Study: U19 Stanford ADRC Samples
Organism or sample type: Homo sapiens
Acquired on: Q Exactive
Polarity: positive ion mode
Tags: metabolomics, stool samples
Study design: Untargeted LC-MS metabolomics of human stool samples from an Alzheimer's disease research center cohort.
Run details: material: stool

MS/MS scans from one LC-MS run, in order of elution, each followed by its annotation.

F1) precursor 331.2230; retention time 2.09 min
Big peaks, >20%	331.2230 [C16H31N2O5+ precursor], 186.1493 [C10H20NO2+], 168.1385 [C10H18NO+], 167.0706 [C9H11O3+], 149.0600 [C9H9O2+], 137.0601 [C8H9O2+], 116.0708 [C5H10NO2+], 86.0966 [C5H12N+]
Mid-size peaks, 5-20%	196.1338 [C11H18NO2+], 187.1529, 187.1446 [C9H19N2O2+], 173.1288 [C8H17N2O2+], 169.1421, 132.0811 [C9H10N+], 112.0758 [C6H10NO+], 101.0599 [C5H9O2+], 84.0810 [C5H10N+], 70.0655 [C4H8N+]
Best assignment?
Likely formula C16H30N2O5 ([M+H]+, ion C16H31N2O5+). Class: Carboxylic acids and derivatives. (p = 0.86)

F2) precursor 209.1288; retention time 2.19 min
Big peaks, >20%	192.1023 [C11H14NO2+ (NH3 lost)], 164.1072 [C10H14NO+ (CH3NO lost)], 148.1124 [C10H14N+ (CH3NO2 lost)], 146.0968 [C10H12N+ (CH5NO2 lost)], 84.0810 [C5H10N+], 59.0497 [C3H7O+]
Mid-size peaks, 5-20%	150.0916 [C9H12NO+ (C2H5NO lost)], 149.1156, 149.0599 [C9H9O2+ (C2H8N2 lost)], 120.0810 [C8H10N+ (C3H7NO2 lost)], 117.0912 [C6H13O2+ (C5H4N2 lost)], 96.0809 [C6H10N+], 94.0652 [C6H8N+], 85.0650 [C5H9O+], 82.0653 [C5H8N+], 80.0497 [C5H6N+], 67.0546 [C5H7+]
Small peaks, <5%	133.0890
Annotation?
Composition C11H17N2O2+; not identified further. (p = 0.93)

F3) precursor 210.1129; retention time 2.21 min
Big peaks, >20%	210.1128 [C11H16NO3+ precursor], 194.0817 [C10H12NO3+ (CH4 lost)], 192.1023 [C11H14NO2+ (H2O lost)], 176.0710 [C10H10NO2+ (CH6O lost)], 168.1021 [C9H14NO2+ (C2H2O lost)], 166.0864 [C9H12NO2+ (C2H4O lost)], 164.1072 [C10H14NO+ (CH2O2 lost)], 150.0916 [C9H12NO+ (C2H4O2 lost)], 149.0600 [C9H9O2+ (C2H7NO lost)], 148.1124 [C10H14N+ (CH2O3 lost)], 146.0968 [C10H12N+ (CH2O2 + H2O lost)], 94.0652 [C6H8N+], 85.0650 [C5H9O+], 84.0809 [C5H10N+], 82.0653 [C5H8N+], 80.0497 [C5H6N+], 59.0497 [C3H7O+]
Mid-size peaks, 5-20%	99.0442 [C5H7O2+]
What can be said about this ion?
Composition C11H16NO3+; not identified further. (p = 0.99)
